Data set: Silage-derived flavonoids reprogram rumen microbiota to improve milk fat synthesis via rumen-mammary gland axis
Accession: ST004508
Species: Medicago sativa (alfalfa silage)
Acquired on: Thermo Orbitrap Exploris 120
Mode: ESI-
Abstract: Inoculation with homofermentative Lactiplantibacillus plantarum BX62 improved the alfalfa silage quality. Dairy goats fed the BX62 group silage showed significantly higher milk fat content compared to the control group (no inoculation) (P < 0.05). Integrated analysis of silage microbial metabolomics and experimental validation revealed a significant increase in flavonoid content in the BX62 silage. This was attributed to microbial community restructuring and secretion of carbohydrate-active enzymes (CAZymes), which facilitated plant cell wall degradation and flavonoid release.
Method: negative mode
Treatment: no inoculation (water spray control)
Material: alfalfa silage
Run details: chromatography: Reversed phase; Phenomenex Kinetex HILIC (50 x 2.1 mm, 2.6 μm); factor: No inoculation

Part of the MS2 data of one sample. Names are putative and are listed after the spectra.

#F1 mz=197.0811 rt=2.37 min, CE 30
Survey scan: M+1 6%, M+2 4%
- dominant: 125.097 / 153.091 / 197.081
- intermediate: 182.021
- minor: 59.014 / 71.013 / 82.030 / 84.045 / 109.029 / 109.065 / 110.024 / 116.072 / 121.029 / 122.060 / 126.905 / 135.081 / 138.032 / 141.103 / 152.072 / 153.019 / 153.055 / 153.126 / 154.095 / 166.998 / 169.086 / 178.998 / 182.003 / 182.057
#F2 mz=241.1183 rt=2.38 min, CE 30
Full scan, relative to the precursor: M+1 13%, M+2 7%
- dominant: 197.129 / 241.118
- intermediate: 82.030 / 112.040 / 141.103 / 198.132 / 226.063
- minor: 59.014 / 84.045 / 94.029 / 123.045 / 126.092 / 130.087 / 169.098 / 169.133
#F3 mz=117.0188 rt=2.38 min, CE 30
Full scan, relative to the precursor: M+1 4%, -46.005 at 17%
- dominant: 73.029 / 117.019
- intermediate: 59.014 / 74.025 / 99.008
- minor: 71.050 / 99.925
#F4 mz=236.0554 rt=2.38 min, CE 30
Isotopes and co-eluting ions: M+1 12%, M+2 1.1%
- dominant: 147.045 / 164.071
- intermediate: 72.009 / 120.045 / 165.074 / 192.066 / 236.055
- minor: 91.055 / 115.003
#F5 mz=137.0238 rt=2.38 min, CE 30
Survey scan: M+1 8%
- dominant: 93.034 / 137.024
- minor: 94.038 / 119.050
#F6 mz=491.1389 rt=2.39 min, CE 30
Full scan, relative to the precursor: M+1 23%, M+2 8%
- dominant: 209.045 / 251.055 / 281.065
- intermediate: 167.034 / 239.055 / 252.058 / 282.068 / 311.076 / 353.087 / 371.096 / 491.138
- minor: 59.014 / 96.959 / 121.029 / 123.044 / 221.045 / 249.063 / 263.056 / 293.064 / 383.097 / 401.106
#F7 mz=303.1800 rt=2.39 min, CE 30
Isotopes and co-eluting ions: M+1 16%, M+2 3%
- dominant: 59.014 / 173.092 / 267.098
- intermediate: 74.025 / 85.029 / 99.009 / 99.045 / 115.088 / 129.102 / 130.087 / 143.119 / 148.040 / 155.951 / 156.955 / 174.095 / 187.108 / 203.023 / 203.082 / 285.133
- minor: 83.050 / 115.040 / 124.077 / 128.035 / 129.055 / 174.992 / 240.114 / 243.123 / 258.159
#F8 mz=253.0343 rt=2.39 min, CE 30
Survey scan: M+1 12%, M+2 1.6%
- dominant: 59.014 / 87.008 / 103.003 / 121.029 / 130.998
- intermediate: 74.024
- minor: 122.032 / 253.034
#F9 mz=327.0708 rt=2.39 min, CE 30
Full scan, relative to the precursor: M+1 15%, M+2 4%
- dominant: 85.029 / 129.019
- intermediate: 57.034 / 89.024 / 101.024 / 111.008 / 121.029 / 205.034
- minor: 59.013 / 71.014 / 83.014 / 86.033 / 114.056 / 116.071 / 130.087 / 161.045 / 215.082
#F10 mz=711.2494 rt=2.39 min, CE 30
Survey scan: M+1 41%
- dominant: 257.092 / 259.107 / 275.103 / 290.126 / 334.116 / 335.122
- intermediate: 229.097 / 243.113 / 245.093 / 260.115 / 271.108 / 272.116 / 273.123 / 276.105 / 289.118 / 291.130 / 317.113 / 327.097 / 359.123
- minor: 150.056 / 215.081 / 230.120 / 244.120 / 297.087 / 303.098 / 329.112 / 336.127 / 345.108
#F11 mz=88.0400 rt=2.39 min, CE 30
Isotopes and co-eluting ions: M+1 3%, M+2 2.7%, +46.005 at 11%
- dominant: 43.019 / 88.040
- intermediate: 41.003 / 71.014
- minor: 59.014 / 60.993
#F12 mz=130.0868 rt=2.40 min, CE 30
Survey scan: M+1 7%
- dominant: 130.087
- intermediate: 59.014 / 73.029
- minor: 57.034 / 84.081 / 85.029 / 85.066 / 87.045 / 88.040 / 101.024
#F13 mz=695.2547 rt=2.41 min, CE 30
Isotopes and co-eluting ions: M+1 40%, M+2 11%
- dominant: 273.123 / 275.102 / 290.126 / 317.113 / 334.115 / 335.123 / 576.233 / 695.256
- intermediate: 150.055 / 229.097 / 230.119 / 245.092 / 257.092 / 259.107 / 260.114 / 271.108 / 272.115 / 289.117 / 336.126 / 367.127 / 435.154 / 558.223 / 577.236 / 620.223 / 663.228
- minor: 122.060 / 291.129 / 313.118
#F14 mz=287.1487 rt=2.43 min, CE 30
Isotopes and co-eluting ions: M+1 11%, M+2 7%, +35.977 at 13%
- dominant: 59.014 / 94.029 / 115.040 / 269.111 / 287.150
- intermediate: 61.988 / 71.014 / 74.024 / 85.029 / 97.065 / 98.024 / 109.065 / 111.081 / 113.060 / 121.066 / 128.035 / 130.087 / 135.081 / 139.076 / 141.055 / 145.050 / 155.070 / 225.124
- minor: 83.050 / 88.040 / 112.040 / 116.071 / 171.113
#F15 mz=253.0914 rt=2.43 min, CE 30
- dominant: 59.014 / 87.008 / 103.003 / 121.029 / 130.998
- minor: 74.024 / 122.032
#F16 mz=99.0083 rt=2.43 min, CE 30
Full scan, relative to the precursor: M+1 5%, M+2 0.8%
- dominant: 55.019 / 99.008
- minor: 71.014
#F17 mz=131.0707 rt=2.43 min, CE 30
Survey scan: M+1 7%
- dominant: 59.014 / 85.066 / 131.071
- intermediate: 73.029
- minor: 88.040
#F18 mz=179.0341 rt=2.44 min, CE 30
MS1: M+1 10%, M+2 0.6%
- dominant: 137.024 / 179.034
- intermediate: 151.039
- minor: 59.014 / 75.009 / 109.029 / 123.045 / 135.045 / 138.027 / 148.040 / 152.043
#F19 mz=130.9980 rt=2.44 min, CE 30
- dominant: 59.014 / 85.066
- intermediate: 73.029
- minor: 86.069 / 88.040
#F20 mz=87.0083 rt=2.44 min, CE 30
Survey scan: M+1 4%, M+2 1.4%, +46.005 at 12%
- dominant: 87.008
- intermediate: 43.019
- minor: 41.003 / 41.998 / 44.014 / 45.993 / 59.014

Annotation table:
F1 (197.0811): C10H13O4-; most likely C10H14O4 as [M-H]-. No structure assigned.
Fragment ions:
  m/z 59.014 C2H3O2- (C8H10O2 lost)
  m/z 109.029 C6H5O2- (C4H8O2 lost)
  m/z 125.097 C8H13O- (C2O3 lost)
  m/z 135.081 C9H11O- (CH2O3 lost)
  m/z 153.055 C8H9O3- (C2H4O lost)
  m/z 153.091 C9H13O2- (CO2 lost)
  m/z 169.086 C9H13O3- (CO lost)
  m/z 197.081 precursor
F2 (241.1183): C11H17N2O4-; most likely C11H18N2O4 as [M-H]-. No structure assigned. Class: Carboxylic acids and derivatives.
Fragment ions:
  m/z 82.030 C4H4NO- (C7H13NO3 lost)
  m/z 112.040 C5H6NO2- (C6H11NO2 lost)
  m/z 130.087 C6H12NO2- (C5H5NO2 lost)
  m/z 141.103 C7H13N2O- (C4H4O3 lost)
  m/z 197.129 C10H17N2O2- (CO2 lost)
  m/z 241.118 precursor
Structure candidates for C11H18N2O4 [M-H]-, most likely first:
  Pyroglutamylleucine, CC(C)CC(NC(=O)C1CCC(=O)N1)C(=O)O: 0.41
  PyroglutamylIsoleucine, CCC(C)C(NC(=O)C1CCC(=O)N1)C(=O)O: 0.28
  2-[(5-oxopyrrolidine-2-carbonyl)amino]hexanoic acid, CCCCC(NC(=O)C1CCC(=O)N1)C(=O)O: 0.05
  not listed: 0.26
F3 (117.0188): The ion is C4H5O4-.
Fragment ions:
  m/z 59.014 C2H3O2- (C2H2O2 lost)
  m/z 73.029 C3H5O2- (CO2 lost)
  m/z 99.008 C4H3O3- (H2O lost)
  m/z 117.019 precursor
F4 (236.0554): The ion is C11H10NO5-. Class: Carboxylic acids and derivatives.
Fragment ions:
  m/z 72.009 C2H2NO2- (C9H8O3 lost)
  m/z 120.045 C7H6NO- (C4H4O4 lost)
  m/z 147.045 C9H7O2- (C2H3NO3 lost)
  m/z 164.071 C9H10NO2- (C2O3 lost)
  m/z 192.066 C10H10NO3- (CO2 lost)
  m/z 236.055 precursor
F5 (137.0238): The ion is C7H5O3-. May be an in-source fragment.
Fragment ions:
  m/z 93.034 C6H5O- (CO2 lost)
  m/z 137.024 precursor
F6 (491.1389): C20H27O14-; most likely C20H28O14 as [M-H]-. No structure assigned. Class: Organooxygen compounds.
Fragment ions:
  m/z 121.029 C7H5O2-
  m/z 167.034 C8H7O4-
  m/z 209.045 C10H9O5-
  m/z 239.055 C11H11O6-
  m/z 251.055 C12H11O6-
  m/z 263.056 C13H11O6-
  m/z 281.065 C13H13O7-
  m/z 311.076 C14H15O8- (C6H12O6 lost)
  m/z 353.087 C16H17O9- (C4H10O5 lost)
  m/z 371.096 C16H19O10- (C4H8O4 lost)
  m/z 383.097 C17H19O10- (C3H8O4 lost)
  m/z 491.138 precursor
Structure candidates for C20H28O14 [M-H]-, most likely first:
  CC(=O)c1c(O)c(C2OC(CO)C(O)C(O)C2O)c(O)c(C2OC(CO)C(O)C(O)C2O)c1O: 0.49
  not listed: 0.51
F7 (303.1800): The ion is C15H27O6-.
Fragment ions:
  m/z 59.014 C2H3O2-
  m/z 83.050 C5H7O-
  m/z 85.029 C4H5O2-
  m/z 99.009 C4H3O3-
  m/z 99.045 C5H7O2-
  m/z 115.040 C5H7O3- (C10H20O3 lost)
  m/z 129.055 C6H9O3- (C9H18O3 lost)
  m/z 243.123 C12H19O5- (C3H8O lost)
F8 (253.0343): The ion is C11H9O7-.
Fragment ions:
  m/z 59.014 C2H3O2- (C9H6O5 lost)
  m/z 87.008 C3H3O3- (C8H6O4 lost)
  m/z 103.003 C3H3O4- (C8H6O3 lost)
  m/z 121.029 C7H5O2- (C4H4O5 lost)
  m/z 130.998 C4H3O5- (C7H6O2 lost)
  m/z 253.034 precursor
F9 (327.0708): C14H15O9-; most likely C14H16O9 as [M-H]-. No structure assigned.
Fragment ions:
  m/z 57.034 C3H5O-
  m/z 85.029 C4H5O2-
  m/z 89.024 C3H5O3-
  m/z 101.024 C4H5O3-
  m/z 111.008 C5H3O3-
  m/z 121.029 C7H5O2-
  m/z 129.019 C5H5O4- (C9H10O5 lost)
  m/z 205.034 C7H9O7- (C7H6O2 lost)
F10 (711.2494): Unassigned.
F11 (88.0400): The ion is C3H6NO2-. May be an in-source fragment.
Fragment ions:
  m/z 41.003 C2HO- (CH5NO lost)
  m/z 43.019 C2H3O- (CH3NO lost)
  m/z 71.014 C3H3O2- (NH3 lost)
  m/z 88.040 precursor
F12 (130.0868): The ion is C6H12NO2-.
Fragment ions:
  m/z 59.014 C2H3O2- (C4H9N lost)
  m/z 73.029 C3H5O2- (C3H7N lost)
  m/z 85.029 C4H5O2- (C2H7N lost)
  m/z 85.066 C5H9O- (CH3NO lost)
  m/z 87.045 C4H7O2- (C2H5N lost)
  m/z 88.040 C3H6NO2- (C3H6 lost)
  m/z 130.087 precursor
F13 (695.2547): Unknown.
F14 (287.1487): The ion is C14H23O6-.
Fragment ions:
  m/z 59.014 C2H3O2-
  m/z 71.014 C3H3O2-
  m/z 83.050 C5H7O-
  m/z 85.029 C4H5O2-
  m/z 97.065 C6H9O- (C8H14O5 lost)
  m/z 109.065 C7H9O- (C7H14O5 lost)
  m/z 111.081 C7H11O- (C7H12O5 lost)
  m/z 113.060 C6H9O2- (C8H14O4 lost)
  m/z 115.040 C5H7O3- (C9H16O3 lost)
  m/z 121.066 C8H9O- (C6H14O5 lost)
  m/z 135.081 C9H11O- (C5H12O5 lost)
  m/z 139.076 C8H11O2- (C6H12O4 lost)
  m/z 141.055 C7H9O3- (C7H14O3 lost)
  m/z 145.050 C6H9O4- (C8H14O2 lost)
  m/z 155.070 C8H11O3- (C6H12O3 lost)
  m/z 287.150 precursor
F15 (253.0914): The ion is C9H17O8-.
Fragment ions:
  m/z 59.014 C2H3O2- (C7H14O6 lost)
  m/z 87.008 C3H3O3- (C6H14O5 lost)
  m/z 103.003 C3H3O4- (C6H14O4 lost)
  m/z 121.029 C7H5O2- (C2H12O6 lost)
  m/z 130.998 C4H3O5- (C5H14O3 lost)
Structure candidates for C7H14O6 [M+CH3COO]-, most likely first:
  Quebrachitol, COC1C(O)C(O)C(O)C(O)C1O: 0.10
  Methyl beta-galactoside, COC1OC(CO)C(O)C(O)C1O: 0.04
  not listed: 0.86
F16 (99.0083): The ion is C4H3O3-. May be an in-source fragment.
Fragment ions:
  m/z 55.019 C3H3O- (CO2 lost)
  m/z 71.014 C3H3O2- (CO lost)
  m/z 99.008 precursor
F17 (131.0707): The ion is C6H11O3-.
Fragment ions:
  m/z 59.014 C2H3O2- (C4H8O lost)
  m/z 73.029 C3H5O2- (C3H6O lost)
  m/z 85.066 C5H9O- (CH2O2 lost)
  m/z 131.071 precursor
F18 (179.0341): The ion is C9H7O4-. May be an in-source fragment.
Fragment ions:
  m/z 59.014 C2H3O2- (C7H4O2 lost)
  m/z 109.029 C6H5O2- (C3H2O2 lost)
  m/z 135.045 C8H7O2- (CO2 lost)
  m/z 137.024 C7H5O3- (C2H2O lost)
  m/z 151.039 C8H7O3- (CO lost)
  m/z 179.034 precursor
F19 (130.9980): C4H3O5-; most likely C4H4O5 as [M-H]-. No structure assigned.
Fragment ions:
  m/z 59.014 C2H3O2- (C2O3 lost)
Structure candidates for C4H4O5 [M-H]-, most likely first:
  Oxaloacetic acid, O=C(O)CC(=O)C(=O)O: 0.18
  not listed: 0.82
F20 (87.0083): The ion is C3H3O3-.
Fragment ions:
  m/z 41.003 C2HO- (CH2O2 lost)
  m/z 43.019 C2H3O- (CO2 lost)
  m/z 59.014 C2H3O2- (CO lost)
  m/z 87.008 precursor
